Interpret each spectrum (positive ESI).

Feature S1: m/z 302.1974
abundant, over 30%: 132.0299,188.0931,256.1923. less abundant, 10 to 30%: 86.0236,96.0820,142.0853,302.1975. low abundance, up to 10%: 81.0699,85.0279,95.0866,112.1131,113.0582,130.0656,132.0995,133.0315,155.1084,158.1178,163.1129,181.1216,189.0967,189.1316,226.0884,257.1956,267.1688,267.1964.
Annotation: Likely formula C15H27NO5 ([M+H]+, ion C15H28NO5+). Likely class: Carboxylic acids and derivatives. (p = 0.94). RT = 3.1 min.
Assigned peaks: 81.0699: C6H9+; 85.0279: C4H5O2+; 86.0236: C3H4NO2+; 95.0866: C7H11+; 96.0820: C6H10N+; 112.1131: C7H14N+; 130.0656: C9H8N+; 132.0299: C4H6NO4+; 158.1178: C8H16NO2+; 163.1129: C11H15O+; 188.0931: C8H14NO4+; 256.1923: C14H26NO3+ (loss of CH2O2); 302.1975: C15H28NO5+ precursor

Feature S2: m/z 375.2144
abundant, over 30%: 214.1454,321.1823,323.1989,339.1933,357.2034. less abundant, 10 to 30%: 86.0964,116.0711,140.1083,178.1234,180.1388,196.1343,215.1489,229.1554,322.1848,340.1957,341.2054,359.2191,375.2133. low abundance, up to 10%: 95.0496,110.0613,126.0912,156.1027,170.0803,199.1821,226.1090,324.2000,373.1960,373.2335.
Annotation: Composition C17H31N2O7+; not identified further. Possibly formed in the source. (p = 0.96). RT = 2.6 min.
Assigned peaks: 86.0964: C5H12N+; 95.0496: C6H7O+; 110.0613: C6H8NO+; 116.0711: C5H10NO2+; 126.0912: C7H12NO+; 140.1083: C8H14NO+; 156.1027: C8H14NO2+; 178.1234: C11H16NO+; 180.1388: C11H18NO+; 196.1343: C11H18NO2+; 214.1454: C11H20NO3+; 226.1090: C11H16NO4+; 229.1554: C11H21N2O3+; 321.1823: C17H25N2O4+ (loss of 3 H2O); 339.1933: C17H27N2O5+ (loss of 2 H2O); 357.2034: C17H29N2O6+ (loss of H2O); 375.2133: C17H31N2O7+ precursor

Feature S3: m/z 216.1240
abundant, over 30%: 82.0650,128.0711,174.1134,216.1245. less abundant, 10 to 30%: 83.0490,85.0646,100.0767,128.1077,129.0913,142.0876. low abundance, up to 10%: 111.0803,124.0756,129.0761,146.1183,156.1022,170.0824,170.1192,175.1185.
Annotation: Composition C10H18NO4+; not identified further. (p = 0.99). RT = 2.8 min.
Assigned peaks: 82.0650: C5H8N+; 83.0490: C5H7O+; 85.0646: C5H9O+; 100.0767: C5H10NO+; 111.0803: C7H11O+; 124.0756: C7H10NO+ (loss of C3H8O3); 128.0711: C6H10NO2+ (loss of C4H8O2); 128.1077: C7H14NO+ (loss of C3H4O3); 129.0913: C7H13O2+ (loss of C3H5NO2); 142.0876: C7H12NO2+ (loss of C3H6O2); 146.1183: C7H16NO2+ (loss of C3H2O2); 156.1022: C8H14NO2+ (loss of C2H4O2); 170.0824: C8H12NO3+ (loss of C2H6O); 174.1134: C8H16NO3+ (loss of C2H2O); 216.1245: C10H18NO4+ precursor

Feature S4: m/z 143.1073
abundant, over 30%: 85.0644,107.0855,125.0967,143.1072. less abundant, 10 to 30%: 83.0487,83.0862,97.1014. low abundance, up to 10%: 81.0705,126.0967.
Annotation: Likely formula C8H14O2 ([M+H]+, ion C8H15O2+). (p = 0.79). RT = 2.6 min.
Assigned peaks: 81.0705: C6H9+ (loss of C2H6O2); 83.0487: C5H7O+ (loss of C3H8O); 83.0862: C6H11+ (loss of C2H4O2); 85.0644: C5H9O+ (loss of C3H6O); 97.1014: C7H13+ (loss of CH2O2); 107.0855: C8H11+ (loss of 2 H2O); 125.0967: C8H13O+ (loss of H2O); 143.1072: C8H15O2+ precursor

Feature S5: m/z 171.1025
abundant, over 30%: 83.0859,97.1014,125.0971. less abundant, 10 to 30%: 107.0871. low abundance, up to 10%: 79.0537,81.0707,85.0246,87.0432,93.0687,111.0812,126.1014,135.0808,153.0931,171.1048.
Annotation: Composition C9H15O3+; not identified further. (p = 1.00). RT = 3.0 min.
Assigned peaks: 79.0537: C6H7+ (loss of C3H8O3); 81.0707: C6H9+ (loss of C3H6O3); 83.0859: C6H11+ (loss of C3H4O3); 97.1014: C7H13+ (loss of C2H2O3); 111.0812: C7H11O+ (loss of C2H4O2); 125.0971: C8H13O+ (loss of CH2O2); 135.0808: C9H11O+ (loss of 2 H2O)

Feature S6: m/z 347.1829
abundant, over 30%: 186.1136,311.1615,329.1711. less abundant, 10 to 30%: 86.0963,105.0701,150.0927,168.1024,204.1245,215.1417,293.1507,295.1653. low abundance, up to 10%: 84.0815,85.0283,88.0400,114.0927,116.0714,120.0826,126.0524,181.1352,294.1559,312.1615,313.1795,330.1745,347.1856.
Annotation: Likely formula C15H26N2O7 ([M+H]+, ion C15H27N2O7+). (p = 0.73). RT = 2.5 min.
Assigned peaks: 84.0815: C5H10N+; 85.0283: C4H5O2+; 86.0963: C5H12N+; 88.0400: C3H6NO2+; 105.0701: C8H9+; 116.0714: C5H10NO2+; 150.0927: C9H12NO+; 168.1024: C9H14NO2+; 186.1136: C9H16NO3+; 204.1245: C9H18NO4+; 293.1507: C15H21N2O4+ (loss of 3 H2O); 311.1615: C15H23N2O5+ (loss of 2 H2O); 329.1711: C15H25N2O6+ (loss of H2O)

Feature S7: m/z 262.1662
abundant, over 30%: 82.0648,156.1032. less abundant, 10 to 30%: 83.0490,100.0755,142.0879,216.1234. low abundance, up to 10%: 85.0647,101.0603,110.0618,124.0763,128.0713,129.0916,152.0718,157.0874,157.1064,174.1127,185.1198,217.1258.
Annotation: Likely formula C12H23NO5 ([M+H]+, ion C12H24NO5+). Likely class: Carboxylic acids and derivatives. (p = 1.00). RT = 2.8 min.
Assigned peaks: 82.0648: C5H8N+; 83.0490: C5H7O+; 85.0647: C5H9O+; 100.0755: C5H10NO+; 101.0603: C5H9O2+; 124.0763: C7H10NO+; 128.0713: C6H10NO2+; 129.0916: C7H13O2+; 156.1032: C8H14NO2+; 174.1127: C8H16NO3+ (loss of C4H8O2); 216.1234: C10H18NO4+ (loss of C2H6O)

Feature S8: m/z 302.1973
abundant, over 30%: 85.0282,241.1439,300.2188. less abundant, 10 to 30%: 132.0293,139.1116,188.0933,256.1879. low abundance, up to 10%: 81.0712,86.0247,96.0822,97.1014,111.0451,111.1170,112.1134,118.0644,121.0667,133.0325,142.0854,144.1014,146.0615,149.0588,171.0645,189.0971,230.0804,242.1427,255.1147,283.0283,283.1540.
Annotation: CAR 8:1;O, C15H27NO5, [M+H]+; acylcarnitine by its class-specific fragments. The places of the oxygens and of any double bond are not determined. RT = 3.1 min.
Assigned peaks: 85.0282: C4H5O2+; 86.0247: C3H4NO2+; 97.1014: C7H13+; 111.0451: C6H7O2+; 111.1170: C8H15+; 132.0293: C4H6NO4+; 139.1116: C9H15O+; 144.1014: C7H14NO2+; 241.1439: C13H21O4+ (loss of C2H7NO)

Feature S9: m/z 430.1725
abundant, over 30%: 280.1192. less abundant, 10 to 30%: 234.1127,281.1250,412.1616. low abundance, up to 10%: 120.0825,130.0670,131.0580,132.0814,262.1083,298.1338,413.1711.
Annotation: Likely formula C19H27NO10 ([M+H]+, ion C19H28NO10+). (p = 0.95). RT = 2.5 min.
Assigned peaks: 132.0814: C9H10N+; 234.1127: C13H16NO3+; 262.1083: C14H16NO4+; 280.1192: C14H18NO5+; 412.1616: C19H26NO9+ (loss of H2O)

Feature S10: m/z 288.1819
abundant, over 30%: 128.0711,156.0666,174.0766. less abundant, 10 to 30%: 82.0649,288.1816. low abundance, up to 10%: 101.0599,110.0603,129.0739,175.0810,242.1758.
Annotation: Likely formula C14H25NO5 ([M+H]+, ion C14H26NO5+). Likely class: Carboxylic acids and derivatives. (p = 0.95). RT = 2.8 min.
Assigned peaks: 82.0649: C5H8N+; 101.0599: C5H9O2+; 110.0603: C6H8NO+; 128.0711: C6H10NO2+; 156.0666: C7H10NO3+; 174.0766: C7H12NO4+; 242.1758: C13H24NO3+ (loss of CH2O2); 288.1816: C14H26NO5+ precursor

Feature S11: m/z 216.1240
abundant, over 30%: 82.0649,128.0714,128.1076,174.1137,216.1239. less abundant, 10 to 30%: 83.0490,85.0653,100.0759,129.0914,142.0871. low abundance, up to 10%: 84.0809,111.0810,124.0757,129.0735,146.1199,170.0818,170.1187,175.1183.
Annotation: Composition C10H18NO4+; not identified further. (p = 0.99). RT = 2.8 min.
Assigned peaks: 82.0649: C5H8N+; 83.0490: C5H7O+; 84.0809: C5H10N+; 85.0653: C5H9O+; 100.0759: C5H10NO+; 111.0810: C7H11O+; 124.0757: C7H10NO+ (loss of C3H8O3); 128.0714: C6H10NO2+ (loss of C4H8O2); 128.1076: C7H14NO+ (loss of C3H4O3); 129.0914: C7H13O2+ (loss of C3H5NO2); 142.0871: C7H12NO2+ (loss of C3H6O2); 170.0818: C8H12NO3+ (loss of C2H6O); 170.1187: C9H16NO2+ (loss of CH2O2); 174.1137: C8H16NO3+ (loss of C2H2O); 216.1239: C10H18NO4+ precursor

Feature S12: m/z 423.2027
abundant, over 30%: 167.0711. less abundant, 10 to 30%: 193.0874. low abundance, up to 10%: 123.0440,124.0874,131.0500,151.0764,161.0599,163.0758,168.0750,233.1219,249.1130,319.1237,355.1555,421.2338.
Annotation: Likely formula C22H30O8 ([M+H]+, ion C22H31O8+). (p = 0.95). RT = 2.9 min.
Ranked candidates for C22H30O8 [M+H]+: 5,5'-Dimethoxysecoisolariciresinol, COc1cc(CC(CO)C(CO)Cc2cc(OC)c(O)c(OC)c2)cc(OC)c1O, p=0.44; COc1cc(CC(O)C(O)CC(O)CCc2cc(OC)c(O)c(OC)c2)ccc1O, p=0.07; not listed, p=0.49
Assigned peaks: 123.0440: C7H7O2+; 131.0500: C9H7O+; 151.0764: C9H11O2+; 161.0599: C10H9O2+; 163.0758: C10H11O2+; 167.0711: C9H11O3+; 193.0874: C11H13O3+; 249.1130: C14H17O4+; 355.1555: C21H23O5+ (loss of CH8O3)

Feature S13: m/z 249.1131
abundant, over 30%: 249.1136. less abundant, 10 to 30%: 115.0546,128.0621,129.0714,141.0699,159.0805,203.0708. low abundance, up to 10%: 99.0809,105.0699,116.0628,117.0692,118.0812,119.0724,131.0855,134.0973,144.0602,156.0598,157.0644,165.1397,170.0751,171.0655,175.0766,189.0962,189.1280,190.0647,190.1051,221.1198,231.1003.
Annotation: Composition C14H17O4+; not identified further. (p = 0.98). RT = 2.9 min.
Assigned peaks: 99.0809: C6H11O+; 105.0699: C8H9+; 115.0546: C9H7+; 116.0628: C9H8+•; 128.0621: C10H8+•; 131.0855: C10H11+; 141.0699: C11H9+; 157.0644: C11H9O+ (loss of C3H8O3); 159.0805: C11H11O+ (loss of C3H6O3); 171.0655: C8H11O4+ (loss of C6H6); 175.0766: C11H11O2+ (loss of C3H6O2); 203.0708: C12H11O3+ (loss of C2H6O); 249.1136: C14H17O4+ precursor

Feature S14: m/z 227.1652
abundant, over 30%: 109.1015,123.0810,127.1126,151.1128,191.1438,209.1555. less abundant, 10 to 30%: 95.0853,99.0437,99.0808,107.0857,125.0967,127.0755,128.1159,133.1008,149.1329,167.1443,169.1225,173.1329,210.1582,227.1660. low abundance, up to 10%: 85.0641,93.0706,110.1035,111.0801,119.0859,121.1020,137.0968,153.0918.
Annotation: Likely formula C13H22O3 ([M+H]+, ion C13H23O3+). (p = 0.91). RT = 2.9 min.
Ranked candidates for C13H22O3 [M+H]+: 6,6-dimethyl-2,5,10-undecanetrione, CC(=O)CCCC(C)(C)C(=O)CCC(C)=O, p=0.19; not listed, p=0.81
Assigned peaks: 85.0641: C5H9O+; 93.0706: C7H9+; 95.0853: C7H11+; 99.0437: C5H7O2+; 99.0808: C6H11O+; 107.0857: C8H11+; 109.1015: C8H13+; 111.0801: C7H11O+; 119.0859: C9H11+; 121.1020: C9H13+; 123.0810: C8H11O+; 125.0967: C8H13O+; 127.0755: C7H11O2+; 127.1126: C8H15O+; 133.1008: C10H13+ (loss of C3H10O3); 137.0968: C9H13O+ (loss of C4H10O2); 149.1329: C11H17+ (loss of C2H6O3); 151.1128: C10H15O+ (loss of C3H8O2); 153.0918: C9H13O2+ (loss of C4H10O); 167.1443: C11H19O+ (loss of C2H4O2); 169.1225: C10H17O2+ (loss of C3H6O); 173.1329: C13H17+ (loss of 3 H2O); 191.1438: C13H19O+ (loss of 2 H2O); 227.1660: C13H23O3+ precursor

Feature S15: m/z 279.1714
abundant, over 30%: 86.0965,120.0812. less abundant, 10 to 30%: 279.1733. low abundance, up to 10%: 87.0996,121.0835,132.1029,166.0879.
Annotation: [M+H]+ of H-Leu-Phe-OH (C15H22N2O3); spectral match. CC(C)CC(N)C(=O)NC(Cc1ccccc1)C(=O)O No standard was run, so an isomer is possible. Compound class: Organic acids and derivatives / Carboxylic acids and derivatives. RT = 2.8 min.
Assigned peaks: 86.0965: C5H12N+; 120.0812: C8H10N+; 132.1029: C6H14NO2+; 279.1733: C15H23N2O3+ precursor

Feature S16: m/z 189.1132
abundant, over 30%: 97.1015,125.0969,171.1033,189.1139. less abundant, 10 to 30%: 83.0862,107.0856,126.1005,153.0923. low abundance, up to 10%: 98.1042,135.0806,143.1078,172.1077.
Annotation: Level 2: Azelaic acid | C9H16O4 | [M+H]+ | O=C(O)CCCCCCCC(=O)O Regioisomers cannot be ruled out by MS2. Class: Lipids and lipid-like molecules > Fatty Acyls. RT = 3.0 min.
Assigned peaks: 83.0862: C6H11+; 97.1015: C7H13+ (loss of C2H4O4); 107.0856: C8H11+ (loss of CH6O4); 125.0969: C8H13O+ (loss of CH2O2 + H2O); 135.0806: C9H11O+ (loss of 3 H2O); 143.1078: C8H15O2+ (loss of CH2O2); 153.0923: C9H13O2+ (loss of 2 H2O); 189.1139: C9H17O4+ precursor

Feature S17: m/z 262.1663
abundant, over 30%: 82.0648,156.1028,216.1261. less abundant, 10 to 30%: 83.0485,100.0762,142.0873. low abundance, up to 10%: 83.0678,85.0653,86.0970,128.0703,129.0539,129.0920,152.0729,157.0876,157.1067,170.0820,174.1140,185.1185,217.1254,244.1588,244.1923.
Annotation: Likely formula C12H23NO5 ([M+H]+, ion C12H24NO5+). Likely class: Carboxylic acids and derivatives. (p = 0.99). RT = 2.8 min.
Assigned peaks: 82.0648: C5H8N+; 83.0485: C5H7O+; 85.0653: C5H9O+; 86.0970: C5H12N+; 100.0762: C5H10NO+; 128.0703: C6H10NO2+; 129.0920: C7H13O2+; 142.0873: C7H12NO2+; 156.1028: C8H14NO2+; 185.1185: C10H17O3+ (loss of C2H7NO2)

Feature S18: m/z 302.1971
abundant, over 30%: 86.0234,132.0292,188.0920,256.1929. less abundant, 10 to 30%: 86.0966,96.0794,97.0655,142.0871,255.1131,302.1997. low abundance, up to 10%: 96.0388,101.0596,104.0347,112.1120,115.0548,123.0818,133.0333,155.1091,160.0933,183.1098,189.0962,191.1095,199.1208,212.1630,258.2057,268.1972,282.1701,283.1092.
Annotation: Likely formula C15H27NO5 ([M+H]+, ion C15H28NO5+). (p = 0.95). RT = 2.9 min.
Assigned peaks: 86.0234: C3H4NO2+; 86.0966: C5H12N+; 97.0655: C6H9O+; 101.0596: C5H9O2+; 104.0347: C3H6NO3+; 112.1120: C7H14N+; 115.0548: C9H7+; 132.0292: C4H6NO4+; 142.0871: C7H12NO2+; 188.0920: C8H14NO4+; 302.1997: C15H28NO5+ precursor

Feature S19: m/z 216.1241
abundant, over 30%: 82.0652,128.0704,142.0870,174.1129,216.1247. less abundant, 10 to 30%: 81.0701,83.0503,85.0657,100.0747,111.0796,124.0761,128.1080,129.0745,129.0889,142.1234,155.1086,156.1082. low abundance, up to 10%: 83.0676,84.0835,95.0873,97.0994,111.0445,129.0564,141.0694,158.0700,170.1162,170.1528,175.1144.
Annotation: Composition C10H18NO4+; not identified further. (p = 0.99). RT = 2.8 min.
Assigned peaks: 81.0701: C6H9+; 82.0652: C5H8N+; 83.0503: C5H7O+; 85.0657: C5H9O+; 111.0445: C6H7O2+; 124.0761: C7H10NO+ (loss of C3H8O3); 128.0704: C6H10NO2+ (loss of C4H8O2); 128.1080: C7H14NO+ (loss of C3H4O3); 142.0870: C7H12NO2+ (loss of C3H6O2); 142.1234: C8H16NO+ (loss of C2H2O3); 174.1129: C8H16NO3+ (loss of C2H2O); 216.1247: C10H18NO4+ precursor

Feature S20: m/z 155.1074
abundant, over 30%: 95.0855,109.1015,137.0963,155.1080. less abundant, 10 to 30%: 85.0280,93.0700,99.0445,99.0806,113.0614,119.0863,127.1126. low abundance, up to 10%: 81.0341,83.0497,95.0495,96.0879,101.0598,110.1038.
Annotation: Composition C9H15O2+; not identified further. (p = 1.00). RT = 3.2 min.
Assigned peaks: 81.0341: C5H5O+ (loss of C4H10O); 83.0497: C5H7O+ (loss of C4H8O); 85.0280: C4H5O2+ (loss of C5H10); 93.0700: C7H9+ (loss of C2H6O2); 95.0495: C6H7O+ (loss of C3H8O); 95.0855: C7H11+ (loss of C2H4O2); 99.0445: C5H7O2+ (loss of C4H8); 99.0806: C6H11O+ (loss of C3H4O); 101.0598: C5H9O2+ (loss of C4H6); 109.1015: C8H13+ (loss of CH2O2); 119.0863: C9H11+ (loss of 2 H2O); 127.1126: C8H15O+ (loss of CO); 137.0963: C9H13O+ (loss of H2O); 155.1080: C9H15O2+ precursor

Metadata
Organism or sample type: Homo sapiens
Mass spectrometer: maXis
Preparation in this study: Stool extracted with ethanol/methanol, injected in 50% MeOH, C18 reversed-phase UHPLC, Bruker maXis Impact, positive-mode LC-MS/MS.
Extract: ethanol extraction
Recent antibiotic use: <1 month
Material: stool
Title: CMI - UVA Fecal Metabolomics 10.11.2018
Keywords: CMI, GNPS, Fecal, Metabolomics
